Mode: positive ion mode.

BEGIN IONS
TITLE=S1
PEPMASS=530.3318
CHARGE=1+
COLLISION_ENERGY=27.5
67.0549 259 C5H7+
79.0548 201 C6H7+
81.0341 398 C5H5O+
81.0705 533 C6H9+
83.0861 188 C6H11+
91.0547 295 C7H7+
93.0703 162 C7H9+
95.0859 163 C7H11+
105.0702 285 C8H9+
119.0857 247 C9H11+
123.1169 170 C9H15+
147.1167 409 C11H15+
165.1274 179 C11H17O+
193.1223 298 C12H17O2+
211.1325 461 C12H19O3+
267.1589 558 C15H23O4+
285.1693 999 C15H25O5+
495.2946 563 C27H43O8+ (loss of H2O + NH3)
END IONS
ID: C27H48NO9+; most likely C27H44O9 as [M+NH4]+. No structure assigned. Confidence 0.97.

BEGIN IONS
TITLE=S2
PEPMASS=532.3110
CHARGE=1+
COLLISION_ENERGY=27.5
67.0550 30
81.0705 74 C6H9+
85.0289 23
93.0703 20
95.0860 185 C7H11+
105.0702 55 C8H9+
107.0858 21
109.1014 77 C8H13+
119.0856 56 C9H11+
121.1014 38
123.1169 54 C9H15+
133.1010 35
147.1167 107 C11H15+
203.1793 999 C15H23+
END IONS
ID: C26H46NO10+; most likely C26H42O10 as [M+NH4]+. No structure assigned. Confidence 0.95.

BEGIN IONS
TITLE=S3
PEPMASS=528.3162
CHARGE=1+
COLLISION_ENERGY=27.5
67.0550 318 C5H7+
79.0548 407 C6H7+
81.0341 493 C5H5O+
81.0705 419 C6H9+
91.0547 345 C7H7+
93.0703 472 C7H9+
95.0496 299 C6H7O+
95.0860 462 C7H11+
107.0858 352 C8H11+
135.1167 460 C10H15+
145.1011 287 C11H13+
163.1116 662 C11H15O+
193.1222 389 C12H17O2+
211.1326 477 C12H19O3+
227.1275 924 C12H19O4+
283.1536 817 C15H23O5+
285.1693 956 C15H25O5+
493.2792 999 C27H41O8+ (loss of H2O + NH3)
END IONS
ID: C27H46NO9+; most likely C27H42O9 as [M+NH4]+. No structure assigned. Confidence 0.93.

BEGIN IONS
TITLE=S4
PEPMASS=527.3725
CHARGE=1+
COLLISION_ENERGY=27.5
55.0550 123 C4H7+
67.0550 253 C5H7+
69.0706 103 C5H9+
79.0548 169 C6H7+
81.0705 232 C6H9+
91.0547 153 C7H7+
93.0703 172 C7H9+
95.0860 135 C7H11+
105.0702 150 C8H9+
109.1015 106 C8H13+
119.0859 117 C9H11+
131.0855 148 C10H11+
143.0855 117 C11H11+
145.1012 112 C11H13+
157.1011 113 C12H13+
159.1167 97 C12H15+
169.1012 97 C13H13+
527.3735 999 C33H51O5+ precursor
END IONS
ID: Composition C33H51O5+; not identified further. Confidence 0.97.

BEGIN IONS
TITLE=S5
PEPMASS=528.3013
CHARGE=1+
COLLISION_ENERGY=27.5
55.0550 102 C4H7+
57.0344 59 C3H5O+
57.0707 123 C4H9+
69.0342 83 C4H5O+
69.0706 684 C5H9+
71.0499 66 C4H7O+
71.0862 98 C5H11+
73.0291 97 C3H5O2+
73.0654 104 C4H9O+
85.0289 190 C4H5O2+
89.0602 329 C4H9O2+
97.0287 130 C5H5O2+
111.1170 999 C8H15+
115.0391 57 C5H7O3+
129.1273 979 C8H17O+
145.0497 51 C6H9O4+
199.1690 299 C12H23O2+
217.1796 458 C12H25O3+
END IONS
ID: C23H46NO12+; most likely C23H42O12 as [M+NH4]+. No structure assigned. Confidence 0.95.

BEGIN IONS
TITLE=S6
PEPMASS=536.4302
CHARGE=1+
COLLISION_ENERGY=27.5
67.0548 140 C5H7+
81.0703 124 C6H9+
93.0702 96 C7H9+
95.0858 128 C7H11+
107.0858 299 C8H11+
109.1015 185 C8H13+
119.0860 162 C9H11+
121.1011 132 C9H13+
127.1117 110 C8H15O+
133.1010 130 C10H13+
135.1163 97 C10H15+
159.1167 112 C12H15+
161.1324 313 C12H17+
179.1430 999 C12H19O+
193.1587 92 C13H21O+
455.3504 146
473.3628 975 C30H49O4+ (loss of C2H9NO)
536.4284 267 C32H58NO5+ precursor
END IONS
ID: Ion formula probably C32H58NO5+. Confidence 0.89.

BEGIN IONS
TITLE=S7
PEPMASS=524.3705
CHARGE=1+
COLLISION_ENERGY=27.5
57.0707 51 C4H9+
60.0816 167 C3H10N+
67.0549 24
71.0737 53
71.0861 29
81.0340 22
81.0705 27
85.1018 20
86.0969 490 C5H12N+
95.0859 27
98.9845 29
104.1073 999 C5H14NO+
124.9999 264 C2H6O4P+
184.0731 978 C5H15NO4P+
506.3583 94
524.3687 447 C26H55NO7P+ precursor
END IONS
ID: LPC 18:0, C26H54NO7P, [M+H]+; lysophosphatidylcholine by its class-specific fragments.

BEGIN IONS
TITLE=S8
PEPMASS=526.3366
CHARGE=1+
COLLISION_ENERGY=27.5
67.0549 653 C5H7+
79.0548 732 C6H7+
81.0341 629 C5H5O+
81.0705 580 C6H9+
91.0547 710 C7H7+
93.0703 698 C7H9+
95.0496 321 C6H7O+
95.0859 297 C7H11+
105.0702 528 C8H9+
119.0855 341 C9H11+
147.1167 521 C11H15+
207.1373 311 C13H19O2+
211.1325 509 C12H19O3+
267.1589 345 C15H23O4+
281.1740 858 C16H25O4+
285.1694 406 C15H25O5+
473.2896 646 C28H41O6+ (loss of 2 H2O + NH3)
491.2999 999 C28H43O7+ (loss of H2O + NH3)
END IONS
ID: C28H48NO8+; most likely C28H44O8 as [M+NH4]+. No structure assigned. Confidence 0.99.

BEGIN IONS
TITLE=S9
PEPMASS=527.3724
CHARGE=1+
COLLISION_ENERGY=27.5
55.0550 97 C4H7+
67.0549 220 C5H7+
69.0706 84 C5H9+
79.0548 136 C6H7+
81.0704 202 C6H9+
91.0547 126 C7H7+
93.0703 146 C7H9+
95.0859 121 C7H11+
105.0702 132 C8H9+
107.0858 91 C8H11+
109.1015 79 C8H13+
119.0856 105 C9H11+
131.0855 119 C10H11+
133.1010 77 C10H13+
145.1010 99 C11H13+
157.1010 84 C12H13+
435.3255 94 C30H43O2+ (loss of C3H8O3)
527.3730 999 C33H51O5+ precursor
END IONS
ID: Composition C33H51O5+; not identified further. Confidence 0.97.

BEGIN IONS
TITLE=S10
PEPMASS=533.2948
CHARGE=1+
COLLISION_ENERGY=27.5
69.0342 117 C4H5O+
81.0341 118 C5H5O+
81.0705 159 C6H9+
85.0290 133 C4H5O2+
93.0703 107 C7H9+
95.0860 202 C7H11+
97.0288 553 C5H5O2+
105.0702 108 C8H9+
107.0858 164 C8H11+
109.0287 120 C6H5O2+
109.1014 125 C8H13+
119.0856 103 C9H11+
121.1013 107 C9H13+
127.0390 182 C6H7O3+
147.1166 155 C11H15+
203.1793 454 C15H23+
239.2003 128 C15H27O2+
287.0547 999 C15H11O6+
END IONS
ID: Composition C26H45O11+; not identified further. Confidence 0.96.

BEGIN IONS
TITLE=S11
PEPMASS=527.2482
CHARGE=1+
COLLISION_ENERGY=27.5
69.0706 54 C5H9+
81.0340 53 C5H5O+
81.0705 52 C6H9+
85.0290 34 C4H5O2+
95.0860 52 C7H11+
99.0808 40 C6H11O+
107.0858 36 C8H11+
109.0286 42 C6H5O2+
121.1013 43 C9H13+
127.0389 54 C6H7O3+
143.0337 45 C6H7O4+
153.0181 999 C7H5O4+
171.0286 88 C7H7O5+
177.1637 65 C13H21+
195.1740 68 C13H23O+
213.1847 59
297.0600 72
315.0705 128
END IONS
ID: Level 3: related to the [M+H]+ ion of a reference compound, CC1=CC(=O)CC(C)(C)C1CCC(C)OC1OC(COC(=O)c2cc(O)c(O)c(O)c2)C(O)C(O)C1O, with +H2 (+2.0157 Da). Formula C26H38O11, [M+H]+. The formula is firmer than the structure.

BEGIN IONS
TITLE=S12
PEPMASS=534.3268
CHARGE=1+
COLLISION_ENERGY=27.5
69.0342 249 C4H5O+
73.0291 272 C3H5O2+
81.0705 245 C6H9+
85.0289 860 C4H5O2+
93.0703 244 C7H9+
95.0859 310 C7H11+
97.0288 462 C5H5O2+
109.1014 372 C8H13+
115.0391 261 C5H7O3+
121.1013 265 C9H13+
123.1169 307 C9H15+
127.0390 283 C6H7O3+
133.0495 449 C5H9O4+
145.0494 509 C6H9O4+
149.1323 397 C11H17+
163.0600 282 C6H11O5+
205.1949 999 C15H25+
295.1019 235 C11H19O9+
END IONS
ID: C26H48NO10+; most likely C26H44O10 as [M+NH4]+. No structure assigned. Confidence 0.99.
Ranked candidates for C26H44O10 [M+NH4]+: CC1CCC(C(C)(C)OC2OC(COC3OCC(O)C(O)C3O)C(O)C(O)C2O)CC2=C1CCC2C 18%; other 82%

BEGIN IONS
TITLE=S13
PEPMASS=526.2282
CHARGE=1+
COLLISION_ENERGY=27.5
57.0343 96 C3H5O+
73.0291 145 C3H5O2+
81.0704 94 C6H9+
91.0547 95 C7H7+
103.0545 195 C8H7+
119.0493 96 C8H7O+
131.0492 742 C9H7O+
137.0596 137 C8H9O2+
147.0440 95 C9H7O2+
151.0752 161 C9H11O2+
162.0675 115 C10H10O2+•
163.0752 999 C10H11O2+
179.0702 283 C10H11O3+
197.0807 209 C10H13O4+
229.1433 83 C12H21O4+
327.1223 212
359.1481 146 C20H23O6+ (loss of C5H13NO5)
377.1583 107
END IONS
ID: C25H36NO11+; most likely C25H32O11 as [M+NH4]+. No structure assigned. Confidence 0.99.

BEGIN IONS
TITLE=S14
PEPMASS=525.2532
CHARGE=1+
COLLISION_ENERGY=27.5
81.0340 291 C5H5O+
81.0704 236 C6H9+
93.0702 335 C7H9+
105.0701 277 C8H9+
107.0857 439 C8H11+
109.0286 313 C6H5O2+
121.0647 164 C8H9O+
121.1012 353 C9H13+
127.0389 272 C6H7O3+
145.1009 325 C11H13+
163.1115 849 C11H15O+
167.1064 241 C10H15O2+
169.0857 391 C9H13O3+
191.1065 469 C12H15O2+
209.1169 478 C12H17O3+
227.1274 999 C12H19O4+
353.1589 406
371.1696 262
END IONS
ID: C23H41O13+; most likely C23H40O13 as [M+H]+. No structure assigned. Confidence 0.84.

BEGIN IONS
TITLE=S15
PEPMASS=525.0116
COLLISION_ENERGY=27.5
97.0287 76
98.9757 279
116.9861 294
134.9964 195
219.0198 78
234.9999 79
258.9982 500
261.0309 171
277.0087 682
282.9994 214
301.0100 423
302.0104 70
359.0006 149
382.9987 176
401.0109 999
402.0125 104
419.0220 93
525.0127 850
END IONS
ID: No confident match or formula.

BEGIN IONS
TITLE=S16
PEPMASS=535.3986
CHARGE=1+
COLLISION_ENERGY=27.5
55.0550 164 C4H7+
57.0707 321 C4H9+
67.0549 273 C5H7+
69.0706 115 C5H9+
71.0862 217 C5H11+
79.0549 182 C6H7+
81.0705 269 C6H9+
83.0861 127 C6H11+
85.1018 121 C6H13+
91.0546 97 C7H7+
93.0702 126 C7H9+
95.0496 148 C6H7O+
95.0860 220 C7H11+
107.0494 124 C7H7O+
109.1014 110 C8H13+
205.1218 85 C13H17O2+
223.1326 415 C13H19O3+
535.3988 999 C32H55O6+ precursor
END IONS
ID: Composition C32H55O6+; not identified further. Confidence 0.92.

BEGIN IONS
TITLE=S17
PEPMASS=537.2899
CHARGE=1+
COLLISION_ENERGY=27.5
81.0704 448 C6H9+
93.0703 522 C7H9+
95.0860 268 C7H11+
105.0702 450 C8H9+
107.0858 378 C8H11+
109.0286 285 C6H5O2+
109.0648 256 C7H9O+
121.0649 536 C8H9O+
127.0391 259 C6H7O3+
137.0596 706 C8H9O2+
147.1166 521 C11H15+
167.0703 450 C9H11O3+
175.1112 295 C12H15O+
193.1220 258 C12H17O2+
217.1220 655 C14H17O2+
235.1325 984 C14H19O3+
253.1433 999 C14H21O4+
345.1333 344
END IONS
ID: Ion formula probably C25H45O12+. Confidence 0.58.

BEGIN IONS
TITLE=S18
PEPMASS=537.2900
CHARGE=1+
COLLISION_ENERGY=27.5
81.0704 369 C6H9+
93.0703 439 C7H9+
97.0650 248 C6H9O+
105.0701 302 C8H9+
107.0858 259 C8H11+
109.0286 303 C6H5O2+
109.0650 270 C7H9O+
121.0648 466 C8H9O+
127.0390 342 C6H7O3+
137.0596 729 C8H9O2+
147.1167 457 C11H15+
175.1115 270 C12H15O+
193.1223 278 C12H17O2+
199.1113 227 C14H15O+
217.1219 601 C14H17O2+
235.1325 854 C14H19O3+
253.1432 999 C14H21O4+
397.1855 220
END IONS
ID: Ion formula probably C25H45O12+. Confidence 0.58.

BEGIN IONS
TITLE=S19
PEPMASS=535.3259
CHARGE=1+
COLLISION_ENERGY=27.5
81.0704 999 C6H9+
93.0703 535 C7H9+
95.0859 761 C7H11+
105.0702 650 C8H9+
107.0857 525 C8H11+
109.1013 414 C8H13+
119.0856 811 C9H11+
131.0855 479 C10H11+
133.1012 568 C10H13+
145.1010 615 C11H13+
147.1165 407 C11H15+
173.1326 448 C13H17+
187.1479 534 C14H19+
189.1271 447 C13H17O+
201.1636 518 C15H21+
203.1791 464 C15H23+
337.2732 430 C21H37O3+ (loss of C9H10O5)
453.2985 505
END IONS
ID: C30H47O8+; most likely C30H46O8 as [M+H]+. No structure assigned. Confidence 0.95.

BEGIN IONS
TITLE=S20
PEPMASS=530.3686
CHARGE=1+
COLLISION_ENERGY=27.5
55.0550 162 C4H7+
67.0550 746 C5H7+
69.0706 180 C5H9+
71.0499 253 C4H7O+
79.0548 343 C6H7+
81.0705 999 C6H9+
91.0547 324 C7H7+
93.0703 467 C7H9+
95.0860 197 C7H11+
107.0858 274 C8H11+
121.1013 150 C9H13+
133.1012 204 C10H13+
149.1324 206 C11H17+
269.1742 428 C15H25O4+
301.2005 171 C16H29O5+
437.2897 653 C25H41O6+ (loss of C3H11NO2)
463.3050 629 C27H43O6+ (loss of CH9NO2)
495.3324 375 C28H47O7+ (loss of H2O + NH3)
END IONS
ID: C28H52NO8+; most likely C28H48O8 as [M+NH4]+. No structure assigned. Confidence 0.99.

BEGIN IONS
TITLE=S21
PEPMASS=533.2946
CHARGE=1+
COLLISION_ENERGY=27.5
69.0342 155 C4H5O+
81.0341 243 C5H5O+
81.0705 238 C6H9+
85.0290 229 C4H5O2+
93.0703 136 C7H9+
95.0859 207 C7H11+
97.0288 297 C5H5O2+
105.0702 143 C8H9+
107.0858 205 C8H11+
109.0287 591 C6H5O2+
109.1014 121 C8H13+
121.1013 140 C9H13+
123.1170 115 C9H15+
127.0390 434 C6H7O3+
147.1166 155 C11H15+
203.1793 901 C15H23+
221.1898 373 C15H25O+
287.0545 999 C15H11O6+
END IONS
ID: Composition C26H45O11+; not identified further. Confidence 0.96.

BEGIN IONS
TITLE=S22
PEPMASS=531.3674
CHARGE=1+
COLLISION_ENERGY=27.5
67.0549 568 C5H7+
79.0548 443 C6H7+
81.0705 520 C6H9+
91.0547 378 C7H7+
93.0703 489 C7H9+
95.0859 349 C7H11+
105.0702 425 C8H9+
107.0858 351 C8H11+
119.0856 400 C9H11+
131.0855 317 C10H11+
133.1012 296 C10H13+
145.1010 379 C11H13+
147.1166 286 C11H15+
159.1167 296 C12H15+
259.2052 289 C18H27O+
503.3725 330 C31H51O5+ (loss of CO)
513.3571 999 C32H49O5+ (loss of H2O)
531.3678 684 C32H51O6+ precursor
END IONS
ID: Composition C32H51O6+; not identified further. Confidence 0.96.

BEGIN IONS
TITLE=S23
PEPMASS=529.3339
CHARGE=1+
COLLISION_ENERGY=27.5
55.0550 13 C4H7+
67.0549 14 C5H7+
69.0706 36 C5H9+
79.0548 14 C6H7+
81.0705 22 C6H9+
93.0703 26 C7H9+
95.0859 13 C7H11+
105.0701 15 C8H9+
107.0855 15 C8H11+
109.1013 16 C8H13+
111.1171 35 C8H15+
112.1203 15
119.0857 15 C9H11+
121.1015 13 C9H13+
137.0594 13 C8H9O2+
203.0524 67 C6H12NaO6+
349.2711 125 C20H38NaO3+ (loss of C6H12O6)
529.3340 999 C26H50NaO9+ precursor
END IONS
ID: C26H50NaO9+; most likely C26H50O9 as [M+Na]+. No structure assigned. Confidence 0.93.

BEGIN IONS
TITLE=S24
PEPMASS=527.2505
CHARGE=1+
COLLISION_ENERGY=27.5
69.0706 48 C5H9+
81.0341 63 C5H5O+
81.0705 45 C6H9+
95.0859 45 C7H11+
107.0858 34
109.0287 37
125.0232 31
127.0390 47 C6H7O3+
143.0337 51 C6H7O4+
153.0181 999 C7H5O4+
167.0703 47 C9H11O3+
171.0287 74 C7H7O5+
177.1635 52 C13H21+
195.1741 62 C13H23O+
213.1848 54 C13H25O2+
297.0604 65 C13H13O8+
315.0703 111 C13H15O9+
362.1414 41
END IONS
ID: Composition C26H39O11+; not identified further. Confidence 1.00.
Ranked candidates for C26H38O11 [M+H]+: CC1=C(CCC(C)O)C(C)(C)CC(OC2OC(COC(=O)c3cc(O)c(O)c(O)c3)C(O)C(O)C2O)C1 14%; CC(CCC1C(C)CC(=O)CC1(C)C)OC1OC(COC(=O)c2cc(O)c(O)c(O)c2)C(O)C(O)C1O (in silico) 6%; other 80%

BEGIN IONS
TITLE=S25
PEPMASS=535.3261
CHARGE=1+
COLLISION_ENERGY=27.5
81.0704 999 C6H9+
93.0703 422 C7H9+
95.0859 810 C7H11+
105.0701 511 C8H9+
107.0858 536 C8H11+
109.1015 471 C8H13+
119.0857 575 C9H11+
121.1013 450 C9H13+
133.1011 450 C10H13+
145.1009 481 C11H13+
147.1169 387 C11H15+
159.1167 368 C12H15+
187.1482 525 C14H19+
189.1271 399 C13H17O+
201.1635 438 C15H21+
203.1793 366 C15H23+
319.2632 526 C21H35O2+
337.2737 578 C21H37O3+ (loss of C9H10O5)
END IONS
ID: C30H47O8+; most likely C30H46O8 as [M+H]+. No structure assigned. Confidence 0.95.

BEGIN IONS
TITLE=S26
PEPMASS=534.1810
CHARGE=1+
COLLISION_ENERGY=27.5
57.0706 20
72.0450 61 C3H6NO+
81.0340 26
85.0653 28
90.0554 416 C3H8NO2+
95.0497 21
98.0240 58 C4H4NO2+
103.0757 25
116.0344 72 C4H6NO3+
124.0757 68 C7H10NO+
127.0389 20
142.0861 36
153.0181 288 C7H5O4+
171.0287 26
184.0966 91 C9H14NO3+
202.1071 170 C9H16NO4+
220.1176 999 C9H18NO5+
315.0688 24
END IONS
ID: Composition C22H32NO14+; not identified further. Confidence 1.00.

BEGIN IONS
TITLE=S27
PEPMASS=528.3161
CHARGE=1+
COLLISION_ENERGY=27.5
55.0550 247 C4H7+
67.0549 274 C5H7+
79.0548 316 C6H7+
81.0340 608 C5H5O+
81.0704 359 C6H9+
83.0496 210 C5H7O+
83.0861 276 C6H11+
91.0547 348 C7H7+
93.0703 361 C7H9+
95.0495 255 C6H7O+
105.0701 234 C8H9+
119.0855 247 C9H11+
163.1116 250 C11H15O+
193.1221 410 C12H17O2+
211.1325 782 C12H19O3+
283.1535 999 C15H23O5+
285.1692 619 C15H25O5+
493.2790 876 C27H41O8+ (loss of H2O + NH3)
END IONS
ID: C27H46NO9+; most likely C27H42O9 as [M+NH4]+. No structure assigned. Confidence 0.93.

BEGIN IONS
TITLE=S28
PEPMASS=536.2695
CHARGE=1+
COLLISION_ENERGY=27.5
91.0546 325 C7H7+
93.0703 461 C7H9+
97.0652 337 C6H9O+
105.0701 605 C8H9+
107.0857 406 C8H11+
121.0648 318 C8H9O+
137.0596 420 C8H9O2+
145.1010 746 C11H13+
159.1167 329 C12H15+
163.1115 999 C11H15O+
173.0959 499 C12H13O+
187.1116 441 C13H15O+
191.1064 374 C12H15O2+
215.1063 422 C14H15O2+
233.0807 618 C13H13O4+
233.1167 700 C14H17O3+
251.1277 408 C14H19O4+
395.1697 611
END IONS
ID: C24H42NO12+; most likely C24H38O12 as [M+NH4]+. No structure assigned. Confidence 0.97.

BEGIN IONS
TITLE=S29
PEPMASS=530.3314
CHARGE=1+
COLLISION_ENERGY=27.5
67.0549 270 C5H7+
79.0548 247 C6H7+
81.0341 706 C5H5O+
81.0705 327 C6H9+
83.0497 190 C5H7O+
83.0860 255 C6H11+
85.0289 251 C4H5O2+
91.0547 337 C7H7+
95.0495 297 C6H7O+
105.0701 234 C8H9+
119.0856 203 C9H11+
147.1167 240 C11H15+
193.1222 470 C12H17O2+
211.1326 926 C12H19O3+
267.1588 310 C15H23O4+
285.1692 999 C15H25O5+
477.2846 190 C27H41O7+ (loss of 2 H2O + NH3)
495.2948 712 C27H43O8+ (loss of H2O + NH3)
END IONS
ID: C27H48NO9+; most likely C27H44O9 as [M+NH4]+. No structure assigned. Confidence 0.97.

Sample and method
Source given for the study: Quercus aliena var. acutiserrata
MS platform: Q Exactive
Dataset: Reference metabolome of Quercus aliena var. acutiserrata, several tissues, redundant spectra removed
